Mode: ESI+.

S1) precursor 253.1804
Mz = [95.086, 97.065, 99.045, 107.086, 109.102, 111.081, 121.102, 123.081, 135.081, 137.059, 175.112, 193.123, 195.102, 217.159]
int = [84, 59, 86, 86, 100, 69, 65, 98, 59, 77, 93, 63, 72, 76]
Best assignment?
Ion formula C15H25O3+; adduct and structure open. Confidence 1.00. Observed at 14.1 min.
Assigned peaks: 217.159 = C15H21O+; 195.102 = C11H15O3+; 193.123 = C12H17O2+; 175.112 = C12H15O+; 135.081 = C9H11O+; 123.081 = C8H11O+; 121.102 = C9H13+; 111.081 = C7H11O+; 109.102 = C8H13+; 107.086 = C8H11+; 99.045 = C5H7O2+; 97.065 = C6H9O+; 95.086 = C7H11+

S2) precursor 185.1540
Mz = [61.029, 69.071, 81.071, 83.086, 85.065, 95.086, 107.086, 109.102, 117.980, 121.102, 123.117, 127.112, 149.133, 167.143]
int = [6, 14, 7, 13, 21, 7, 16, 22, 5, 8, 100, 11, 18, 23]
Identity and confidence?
Likely formula C11H20O2 ([M+H]+, ion C11H21O2+). Confidence 0.94. Observed at 14.2 min.
Assigned peaks: 167.143 = C11H19O+; 149.133 = C11H17+; 127.112 = C8H15O+; 123.117 = C9H15+; 121.102 = C9H13+; 109.102 = C8H13+; 107.086 = C8H11+; 95.086 = C7H11+; 85.065 = C5H9O+; 83.086 = C6H11+; 81.071 = C6H9+; 69.071 = C5H9+; 61.029 = C2H5O2+

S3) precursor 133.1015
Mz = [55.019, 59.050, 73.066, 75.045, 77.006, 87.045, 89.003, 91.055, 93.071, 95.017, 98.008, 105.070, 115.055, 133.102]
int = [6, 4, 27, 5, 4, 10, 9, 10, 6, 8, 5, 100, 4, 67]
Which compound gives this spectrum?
Ion formula C10H13+; adduct and structure open. Confidence 1.00. Observed at 14.2 min.
Assigned peaks: 133.102 = C10H13+ precursor; 105.070 = C8H9+; 93.071 = C7H9+; 91.055 = C7H7+

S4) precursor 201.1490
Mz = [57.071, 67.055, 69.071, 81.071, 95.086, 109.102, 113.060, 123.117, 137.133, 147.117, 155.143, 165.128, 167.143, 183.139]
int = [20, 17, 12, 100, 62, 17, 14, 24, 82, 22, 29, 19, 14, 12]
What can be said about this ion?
Likely formula C11H20O3 ([M+H]+, ion C11H21O3+). Confidence 0.97. Observed at 14.2 min.
Assigned peaks: 183.139 = C11H19O2+; 165.128 = C11H17O+; 155.143 = C10H19O+; 147.117 = C11H15+; 137.133 = C10H17+; 123.117 = C9H15+; 113.060 = C6H9O2+; 109.102 = C8H13+; 95.086 = C7H11+; 81.071 = C6H9+; 69.071 = C5H9+; 67.055 = C5H7+; 57.071 = C4H9+

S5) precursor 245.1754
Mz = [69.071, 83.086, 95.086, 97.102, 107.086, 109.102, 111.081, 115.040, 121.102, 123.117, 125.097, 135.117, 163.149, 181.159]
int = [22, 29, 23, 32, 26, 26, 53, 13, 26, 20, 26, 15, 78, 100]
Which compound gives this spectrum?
C13H24O4, [M+H]+: Brassylic acid or an isomer (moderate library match). O=C(O)CCCCCCCCCCCC(=O)O In shorthand, FA 13:1;O2. Branching and double-bond position are not determined by this spectrum. Observed at 14.2 min.
Assigned peaks: 181.159 = C12H21O+; 163.149 = C12H19+; 135.117 = C10H15+; 125.097 = C8H13O+; 123.117 = C9H15+; 121.102 = C9H13+; 111.081 = C7H11O+; 109.102 = C8H13+; 107.086 = C8H11+; 97.102 = C7H13+; 95.086 = C7H11+; 83.086 = C6H11+; 69.071 = C5H9+

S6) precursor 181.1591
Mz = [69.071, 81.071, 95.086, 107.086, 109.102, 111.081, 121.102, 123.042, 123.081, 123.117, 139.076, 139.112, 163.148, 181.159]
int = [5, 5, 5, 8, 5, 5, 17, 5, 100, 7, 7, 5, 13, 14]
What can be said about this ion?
Ion formula C12H21O+; adduct and structure open. Confidence 1.00. Observed at 14.2 min.
Assigned peaks: 181.159 = C12H21O+ precursor; 163.148 = C12H19+; 139.112 = C9H15O+; 123.117 = C9H15+; 123.081 = C8H11O+; 121.102 = C9H13+; 111.081 = C7H11O+; 109.102 = C8H13+; 107.086 = C8H11+; 95.086 = C7H11+; 81.071 = C6H9+; 69.071 = C5H9+

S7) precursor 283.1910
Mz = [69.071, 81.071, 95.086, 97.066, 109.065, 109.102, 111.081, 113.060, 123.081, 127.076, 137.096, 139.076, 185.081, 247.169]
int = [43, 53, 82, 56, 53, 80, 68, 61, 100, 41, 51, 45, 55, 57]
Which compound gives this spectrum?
Likely formula C16H26O4 ([M+H]+, ion C16H27O4+). Confidence 0.72. Observed at 14.3 min.
Assigned peaks: 185.081 = C9H13O4+; 139.076 = C8H11O2+; 137.096 = C9H13O+; 127.076 = C7H11O2+; 123.081 = C8H11O+; 113.060 = C6H9O2+; 111.081 = C7H11O+; 109.102 = C8H13+; 109.065 = C7H9O+; 97.066 = C6H9O+; 95.086 = C7H11+; 81.071 = C6H9+; 69.071 = C5H9+

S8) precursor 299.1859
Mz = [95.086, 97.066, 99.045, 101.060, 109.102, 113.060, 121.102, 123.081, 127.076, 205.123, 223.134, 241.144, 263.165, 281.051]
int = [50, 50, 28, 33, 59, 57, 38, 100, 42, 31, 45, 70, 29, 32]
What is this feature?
Likely formula C16H26O5 ([M+H]+, ion C16H27O5+). Confidence 0.75. Observed at 14.3 min.
Assigned peaks: 263.165 = C16H23O3+; 241.144 = C13H21O4+; 223.134 = C13H19O3+; 205.123 = C13H17O2+; 127.076 = C7H11O2+; 123.081 = C8H11O+; 121.102 = C9H13+; 113.060 = C6H9O2+; 109.102 = C8H13+; 101.060 = C5H9O2+; 99.045 = C5H7O2+; 97.066 = C6H9O+; 95.086 = C7H11+
Ranked candidates for C16H26O5 [M+H]+: CC1CCC2(C)C(C)C(O)OC3OC4(C)CCC1C32OO4 (0.09); CC1CCC2C(C)C(O)OC3OC4(C)CCC1C32COO4 (0.03); CC1CCC2C(C)C(CO)OC3OC4(C)CCC1C32OO4 (0.03); something else (0.85)

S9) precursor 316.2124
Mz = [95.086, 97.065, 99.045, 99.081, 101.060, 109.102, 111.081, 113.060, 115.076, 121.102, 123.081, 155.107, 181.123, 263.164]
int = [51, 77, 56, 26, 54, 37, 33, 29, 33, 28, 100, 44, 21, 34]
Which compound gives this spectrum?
Ion formula C16H30NO5+; adduct and structure open. Confidence 0.99. Observed at 14.3 min.
Assigned peaks: 181.123 = C11H17O2+; 155.107 = C9H15O2+; 123.081 = C8H11O+; 121.102 = C9H13+; 115.076 = C6H11O2+; 113.060 = C6H9O2+; 111.081 = C7H11O+; 109.102 = C8H13+; 101.060 = C5H9O2+; 99.081 = C6H11O+; 99.045 = C5H7O2+; 97.065 = C6H9O+; 95.086 = C7H11+

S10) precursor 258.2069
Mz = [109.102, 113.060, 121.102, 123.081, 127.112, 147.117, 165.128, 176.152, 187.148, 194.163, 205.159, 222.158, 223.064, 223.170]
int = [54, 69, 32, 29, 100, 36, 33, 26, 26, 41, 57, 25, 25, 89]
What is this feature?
Likely formula C14H24O3 ([M+NH4]+, ion C14H28NO3+). Confidence 0.99. Observed at 14.3 min.
Assigned peaks: 223.170 = C14H23O2+; 205.159 = C14H21O+; 187.148 = C14H19+; 165.128 = C11H17O+; 147.117 = C11H15+; 127.112 = C8H15O+; 123.081 = C8H11O+; 121.102 = C9H13+; 113.060 = C6H9O2+; 109.102 = C8H13+

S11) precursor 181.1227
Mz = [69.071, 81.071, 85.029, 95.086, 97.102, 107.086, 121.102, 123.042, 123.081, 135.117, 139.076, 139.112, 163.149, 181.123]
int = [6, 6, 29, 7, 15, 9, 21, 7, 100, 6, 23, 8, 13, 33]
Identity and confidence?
Ion formula C11H17O2+; adduct and structure open. Confidence 1.00. Observed at 14.3 min.
Assigned peaks: 181.123 = C11H17O2+ precursor; 139.112 = C9H15O+; 139.076 = C8H11O2+; 135.117 = C10H15+; 123.081 = C8H11O+; 121.102 = C9H13+; 107.086 = C8H11+; 97.102 = C7H13+; 95.086 = C7H11+; 85.029 = C4H5O2+; 81.071 = C6H9+; 69.071 = C5H9+

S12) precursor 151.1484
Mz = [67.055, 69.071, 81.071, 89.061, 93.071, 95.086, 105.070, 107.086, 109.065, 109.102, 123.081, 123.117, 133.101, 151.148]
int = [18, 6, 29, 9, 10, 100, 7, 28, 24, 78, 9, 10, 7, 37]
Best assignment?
Ion formula C11H19+; adduct and structure open. Confidence 1.00. Observed at 14.3 min.
Assigned peaks: 151.148 = C11H19+ precursor; 123.117 = C9H15+; 109.102 = C8H13+; 107.086 = C8H11+; 95.086 = C7H11+; 93.071 = C7H9+; 81.071 = C6H9+; 69.071 = C5H9+; 67.055 = C5H7+

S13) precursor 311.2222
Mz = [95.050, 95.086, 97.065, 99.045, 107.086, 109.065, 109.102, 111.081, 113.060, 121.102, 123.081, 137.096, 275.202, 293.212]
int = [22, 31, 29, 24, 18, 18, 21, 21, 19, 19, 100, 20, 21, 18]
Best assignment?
Ion formula C18H31O4+; adduct and structure open. Confidence 1.00. Observed at 14.3 min.
Assigned peaks: 293.212 = C18H29O3+; 275.202 = C18H27O2+; 137.096 = C9H13O+; 123.081 = C8H11O+; 121.102 = C9H13+; 113.060 = C6H9O2+; 111.081 = C7H11O+; 109.102 = C8H13+; 109.065 = C7H9O+; 107.086 = C8H11+; 99.045 = C5H7O2+; 97.065 = C6H9O+; 95.086 = C7H11+; 95.050 = C6H7O+

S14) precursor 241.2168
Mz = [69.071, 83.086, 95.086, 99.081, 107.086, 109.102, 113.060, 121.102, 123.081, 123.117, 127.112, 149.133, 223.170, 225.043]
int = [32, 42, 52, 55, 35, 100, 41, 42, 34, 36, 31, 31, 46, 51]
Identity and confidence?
Likely formula C15H28O2 ([M+H]+, ion C15H29O2+). Confidence 0.99. Observed at 14.4 min.
Assigned peaks: 127.112 = C8H15O+; 123.117 = C9H15+; 123.081 = C8H11O+; 121.102 = C9H13+; 113.060 = C6H9O2+; 109.102 = C8H13+; 107.086 = C8H11+; 99.081 = C6H11O+; 95.086 = C7H11+; 83.086 = C6H11+; 69.071 = C5H9+

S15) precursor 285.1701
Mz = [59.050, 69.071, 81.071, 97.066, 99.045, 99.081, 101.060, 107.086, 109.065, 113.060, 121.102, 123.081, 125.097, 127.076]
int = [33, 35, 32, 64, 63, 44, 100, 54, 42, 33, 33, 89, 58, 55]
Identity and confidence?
Ion formula C15H25O5+; adduct and structure open. Confidence 0.95. Observed at 14.4 min.
Assigned peaks: 127.076 = C7H11O2+; 125.097 = C8H13O+; 123.081 = C8H11O+; 121.102 = C9H13+; 113.060 = C6H9O2+; 109.065 = C7H9O+; 107.086 = C8H11+; 101.060 = C5H9O2+; 99.081 = C6H11O+; 99.045 = C5H7O2+; 97.066 = C6H9O+; 81.071 = C6H9+; 69.071 = C5H9+; 59.050 = C3H7O+

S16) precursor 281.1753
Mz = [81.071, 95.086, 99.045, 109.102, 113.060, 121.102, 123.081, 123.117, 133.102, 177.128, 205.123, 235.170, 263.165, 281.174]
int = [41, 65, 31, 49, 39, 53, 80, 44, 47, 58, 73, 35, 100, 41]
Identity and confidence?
Ion formula C16H25O4+; adduct and structure open. Confidence 1.00. Observed at 14.4 min.
Assigned peaks: 281.174 = C16H25O4+ precursor; 263.165 = C16H23O3+; 235.170 = C15H23O2+; 205.123 = C13H17O2+; 177.128 = C12H17O+; 133.102 = C10H13+; 123.117 = C9H15+; 123.081 = C8H11O+; 121.102 = C9H13+; 113.060 = C6H9O2+; 109.102 = C8H13+; 99.045 = C5H7O2+; 95.086 = C7H11+; 81.071 = C6H9+

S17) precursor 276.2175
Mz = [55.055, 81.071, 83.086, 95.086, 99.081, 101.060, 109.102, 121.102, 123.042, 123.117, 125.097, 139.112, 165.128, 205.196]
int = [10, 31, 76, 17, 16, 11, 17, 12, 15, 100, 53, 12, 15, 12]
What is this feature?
Likely formula C14H26O4 ([M+NH4]+, ion C14H30NO4+). Confidence 0.94. Observed at 14.4 min.
Assigned peaks: 165.128 = C11H17O+; 139.112 = C9H15O+; 125.097 = C8H13O+; 123.117 = C9H15+; 121.102 = C9H13+; 109.102 = C8H13+; 101.060 = C5H9O2+; 99.081 = C6H11O+; 95.086 = C7H11+; 83.086 = C6H11+; 81.071 = C6H9+; 55.055 = C4H7+

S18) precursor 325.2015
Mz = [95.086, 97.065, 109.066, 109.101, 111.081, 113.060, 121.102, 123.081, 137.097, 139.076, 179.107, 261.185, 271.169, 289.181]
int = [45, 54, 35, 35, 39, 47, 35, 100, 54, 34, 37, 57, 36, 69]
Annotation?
Ion formula C18H29O5+; adduct and structure open. Confidence 0.99. Observed at 14.5 min.
Assigned peaks: 289.181 = C18H25O3+; 261.185 = C17H25O2+; 179.107 = C11H15O2+; 139.076 = C8H11O2+; 137.097 = C9H13O+; 123.081 = C8H11O+; 121.102 = C9H13+; 113.060 = C6H9O2+; 111.081 = C7H11O+; 109.101 = C8H13+; 109.066 = C7H9O+; 97.065 = C6H9O+; 95.086 = C7H11+

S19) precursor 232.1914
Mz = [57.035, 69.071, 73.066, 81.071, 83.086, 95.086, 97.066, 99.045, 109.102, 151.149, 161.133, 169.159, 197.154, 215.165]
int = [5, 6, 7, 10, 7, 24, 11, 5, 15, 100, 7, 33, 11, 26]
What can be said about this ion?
Ion formula C12H26NO3+; adduct and structure open. Confidence 1.00. Observed at 14.6 min.
Assigned peaks: 215.165 = C12H23O3+; 197.154 = C12H21O2+; 169.159 = C11H21O+; 161.133 = C12H17+; 151.149 = C11H19+; 109.102 = C8H13+; 99.045 = C5H7O2+; 97.066 = C6H9O+; 95.086 = C7H11+; 83.086 = C6H11+; 81.071 = C6H9+; 73.066 = C4H9O+; 69.071 = C5H9+; 57.035 = C3H5O+

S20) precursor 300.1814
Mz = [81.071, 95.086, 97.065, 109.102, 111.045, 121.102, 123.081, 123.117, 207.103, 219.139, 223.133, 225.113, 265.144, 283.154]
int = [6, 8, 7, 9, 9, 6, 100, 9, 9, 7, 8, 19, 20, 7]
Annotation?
Ion formula C15H26NO5+; adduct and structure open. Confidence 1.00. Observed at 14.6 min.
Assigned peaks: 283.154 = C15H23O5+; 265.144 = C15H21O4+; 225.113 = C12H17O4+; 223.133 = C13H19O3+; 219.139 = C14H19O2+; 207.103 = C12H15O3+; 123.117 = C9H15+; 123.081 = C8H11O+; 121.102 = C9H13+; 111.045 = C6H7O2+; 109.102 = C8H13+; 97.065 = C6H9O+; 95.086 = C7H11+; 81.071 = C6H9+

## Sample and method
Source given for the study: C57BL/6
Mass spectrometer: Q-Exactive
Study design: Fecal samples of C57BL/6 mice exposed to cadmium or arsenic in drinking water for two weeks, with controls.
Method: nanoLC Q-Exactive positive DDA
Dataset: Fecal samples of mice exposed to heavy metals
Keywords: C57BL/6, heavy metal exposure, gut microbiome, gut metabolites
